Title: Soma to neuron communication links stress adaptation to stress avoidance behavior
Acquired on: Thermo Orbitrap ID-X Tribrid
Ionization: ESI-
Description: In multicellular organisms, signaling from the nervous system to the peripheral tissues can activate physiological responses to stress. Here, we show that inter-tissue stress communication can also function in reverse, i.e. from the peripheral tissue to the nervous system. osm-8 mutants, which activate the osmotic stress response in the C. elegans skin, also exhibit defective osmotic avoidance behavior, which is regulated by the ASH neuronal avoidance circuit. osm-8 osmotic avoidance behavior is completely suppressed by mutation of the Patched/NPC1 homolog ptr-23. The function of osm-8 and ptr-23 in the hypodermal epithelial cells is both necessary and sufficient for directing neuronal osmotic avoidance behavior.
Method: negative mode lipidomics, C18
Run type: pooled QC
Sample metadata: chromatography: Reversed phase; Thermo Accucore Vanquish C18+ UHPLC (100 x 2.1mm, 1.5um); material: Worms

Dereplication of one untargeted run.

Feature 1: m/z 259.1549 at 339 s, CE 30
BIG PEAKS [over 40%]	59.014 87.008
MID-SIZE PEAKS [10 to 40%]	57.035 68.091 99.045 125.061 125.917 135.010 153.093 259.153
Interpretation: The ion is C13H23O5-.
Peak formulas, by exact mass: 259.153 C13H23O5- (precursor); 125.061 C7H9O2- (C6H14O3 lost); 99.045 C5H7O2- (C8H16O3 lost); 87.008 C3H3O3- (C10H20O2 lost); 59.014 C2H3O2-; 57.035 C3H5O-

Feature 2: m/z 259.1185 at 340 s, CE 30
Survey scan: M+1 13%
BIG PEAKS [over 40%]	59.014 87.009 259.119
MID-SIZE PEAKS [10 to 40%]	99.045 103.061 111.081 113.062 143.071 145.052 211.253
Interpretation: The ion is C12H19O6-.
Peak formulas, by exact mass: 259.119 C12H19O6- (precursor); 143.071 C7H11O3- (C5H8O3 lost); 113.062 C6H9O2- (C6H10O4 lost); 111.081 C7H11O- (C5H8O5 lost); 99.045 C5H7O2- (C7H12O4 lost); 87.009 C3H3O3- (C9H16O3 lost); 59.014 C2H3O2-

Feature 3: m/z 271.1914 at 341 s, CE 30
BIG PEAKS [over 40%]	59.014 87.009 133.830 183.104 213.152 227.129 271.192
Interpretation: The ion is C15H27O4-.
Peak formulas, by exact mass: 271.192 C15H27O4- (precursor); 227.129 C12H19O4- (C3H8 lost); 87.009 C3H3O3- (C12H24O lost); 59.014 C2H3O2-

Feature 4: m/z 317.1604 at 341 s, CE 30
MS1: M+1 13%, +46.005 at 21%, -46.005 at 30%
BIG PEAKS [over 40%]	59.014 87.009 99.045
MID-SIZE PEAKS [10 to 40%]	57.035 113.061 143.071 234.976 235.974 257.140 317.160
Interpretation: Ion formula probably C15H25O7-.
Peak formulas, by exact mass: 317.160 C15H25O7- (precursor); 257.140 C13H21O5- (C2H4O2 lost); 143.071 C7H11O3- (C8H14O4 lost); 113.061 C6H9O2-; 99.045 C5H7O2-; 87.009 C3H3O3-; 59.014 C2H3O2-; 57.035 C3H5O-

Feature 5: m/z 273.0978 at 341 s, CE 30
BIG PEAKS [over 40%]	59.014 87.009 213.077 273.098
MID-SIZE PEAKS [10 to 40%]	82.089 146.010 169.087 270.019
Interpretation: The ion is C12H17O7-.
Peak formulas, by exact mass: 273.098 C12H17O7- (precursor); 213.077 C10H13O5- (C2H4O2 lost); 169.087 C9H13O3- (C3H4O4 lost); 87.009 C3H3O3- (C9H14O4 lost); 59.014 C2H3O2-

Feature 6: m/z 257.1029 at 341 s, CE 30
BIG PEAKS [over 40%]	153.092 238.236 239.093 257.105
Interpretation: The ion is C12H17O6-.
Peak formulas, by exact mass: 257.105 C12H17O6- (precursor); 239.093 C12H15O5- (H2O lost); 153.092 C9H13O2- (C3H4O4 lost)
Ranked candidates for C12H18O6 [M-H]-: 0.09 CC(=O)C(C)(C)C(=O)OOC(=O)C(C)(C)C(C)=O; 0.05 2-(1-carboxy-4-methylcyclohexyl)butanedioic acid, CC1CCC(C(=O)O)(C(CC(=O)O)C(=O)O)CC1; 0.86 not listed

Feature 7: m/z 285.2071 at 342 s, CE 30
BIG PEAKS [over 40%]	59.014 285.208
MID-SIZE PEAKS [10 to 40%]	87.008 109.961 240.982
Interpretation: The ion is C16H29O4-.
Peak formulas, by exact mass: 285.208 C16H29O4- (precursor); 87.008 C3H3O3- (C13H26O lost); 59.014 C2H3O2-

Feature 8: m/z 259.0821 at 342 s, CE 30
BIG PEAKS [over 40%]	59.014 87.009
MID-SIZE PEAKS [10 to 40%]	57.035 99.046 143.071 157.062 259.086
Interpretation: The ion is C11H15O7-.
Peak formulas, by exact mass: 143.071 C7H11O3- (C4H4O4 lost); 99.046 C5H7O2- (C6H8O5 lost); 87.009 C3H3O3- (C8H12O4 lost); 59.014 C2H3O2-; 57.035 C3H5O-

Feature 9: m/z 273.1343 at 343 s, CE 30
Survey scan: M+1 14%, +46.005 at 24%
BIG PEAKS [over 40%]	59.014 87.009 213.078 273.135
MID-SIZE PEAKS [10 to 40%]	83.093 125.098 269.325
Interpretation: The ion is C13H21O6-.
Peak formulas, by exact mass: 273.135 C13H21O6- (precursor); 213.078 C10H13O5- (C3H8O lost); 125.098 C8H13O- (C5H8O5 lost); 87.009 C3H3O3- (C10H18O3 lost); 59.014 C2H3O2-

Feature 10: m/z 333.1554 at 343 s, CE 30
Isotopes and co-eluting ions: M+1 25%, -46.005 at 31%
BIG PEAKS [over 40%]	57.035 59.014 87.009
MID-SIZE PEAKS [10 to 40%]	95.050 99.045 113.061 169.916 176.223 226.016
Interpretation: The ion is C15H25O8-.
Peak formulas, by exact mass: 113.061 C6H9O2-; 99.045 C5H7O2-; 95.050 C6H7O-; 87.009 C3H3O3-; 59.014 C2H3O2-; 57.035 C3H5O-

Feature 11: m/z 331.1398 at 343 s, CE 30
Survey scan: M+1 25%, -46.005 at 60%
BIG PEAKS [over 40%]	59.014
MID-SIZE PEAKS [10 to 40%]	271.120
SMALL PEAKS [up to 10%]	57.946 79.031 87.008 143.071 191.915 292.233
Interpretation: The ion is C15H23O8-.
Peak formulas, by exact mass: 143.071 C7H11O3- (C8H12O5 lost); 87.008 C3H3O3-; 59.014 C2H3O2-

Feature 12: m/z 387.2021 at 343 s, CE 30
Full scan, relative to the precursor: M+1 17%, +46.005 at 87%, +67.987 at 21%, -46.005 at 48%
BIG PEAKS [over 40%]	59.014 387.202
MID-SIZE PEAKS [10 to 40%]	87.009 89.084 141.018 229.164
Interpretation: The ion is C19H31O8-.
Peak formulas, by exact mass: 387.202 C19H31O8- (precursor); 87.009 C3H3O3-; 59.014 C2H3O2-

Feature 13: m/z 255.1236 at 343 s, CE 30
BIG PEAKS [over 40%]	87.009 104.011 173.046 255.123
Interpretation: The ion is C13H19O5-.
Peak formulas, by exact mass: 255.123 C13H19O5- (precursor); 173.046 C7H9O5- (C6H10 lost); 87.009 C3H3O3- (C10H16O2 lost)

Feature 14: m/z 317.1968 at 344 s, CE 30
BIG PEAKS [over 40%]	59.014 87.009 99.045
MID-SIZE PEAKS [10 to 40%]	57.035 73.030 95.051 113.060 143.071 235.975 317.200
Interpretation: The ion is C16H29O6-.
Peak formulas, by exact mass: 317.200 C16H29O6- (precursor); 143.071 C7H11O3- (C9H18O3 lost); 113.060 C6H9O2-; 99.045 C5H7O2-; 95.051 C6H7O-; 87.009 C3H3O3-; 73.030 C3H5O2-; 59.014 C2H3O2-; 57.035 C3H5O-

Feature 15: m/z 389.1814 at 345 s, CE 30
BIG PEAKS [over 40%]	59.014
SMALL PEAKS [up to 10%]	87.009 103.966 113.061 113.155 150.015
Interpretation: The ion is C18H29O9-.
Peak formulas, by exact mass: 113.061 C6H9O2-; 87.009 C3H3O3-; 59.014 C2H3O2-

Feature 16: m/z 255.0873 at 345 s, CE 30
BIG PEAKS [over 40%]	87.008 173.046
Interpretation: The ion is C12H15O6-.
Peak formulas, by exact mass: 173.046 C7H9O5- (C5H6O lost); 87.008 C3H3O3- (C9H12O3 lost)

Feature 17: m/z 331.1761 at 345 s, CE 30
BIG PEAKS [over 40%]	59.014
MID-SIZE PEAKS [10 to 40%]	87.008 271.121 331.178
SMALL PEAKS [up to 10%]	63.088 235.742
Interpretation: The ion is C16H27O7-.
Peak formulas, by exact mass: 331.178 C16H27O7- (precursor); 87.008 C3H3O3-; 59.014 C2H3O2-

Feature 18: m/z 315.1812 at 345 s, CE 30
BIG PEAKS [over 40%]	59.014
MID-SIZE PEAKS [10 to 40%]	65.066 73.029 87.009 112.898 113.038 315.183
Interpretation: The ion is C16H27O6-.
Peak formulas, by exact mass: 315.183 C16H27O6- (precursor); 87.009 C3H3O3-; 73.029 C3H5O2-; 59.014 C2H3O2-

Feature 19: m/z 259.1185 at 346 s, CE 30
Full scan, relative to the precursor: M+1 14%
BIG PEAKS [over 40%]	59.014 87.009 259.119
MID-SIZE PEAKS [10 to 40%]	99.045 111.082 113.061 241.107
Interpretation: The ion is C12H19O6-.
Peak formulas, by exact mass: 259.119 C12H19O6- (precursor); 241.107 C12H17O5- (H2O lost); 113.061 C6H9O2- (C6H10O4 lost); 111.082 C7H11O- (C5H8O5 lost); 99.045 C5H7O2- (C7H12O4 lost); 87.009 C3H3O3- (C9H16O3 lost); 59.014 C2H3O2-

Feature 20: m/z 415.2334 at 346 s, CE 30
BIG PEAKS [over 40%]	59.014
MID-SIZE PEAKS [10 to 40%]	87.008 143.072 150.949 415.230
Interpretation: The ion is C21H35O8-.
Peak formulas, by exact mass: 415.230 C21H35O8- (precursor); 143.072 C7H11O3-; 87.008 C3H3O3-; 59.014 C2H3O2-
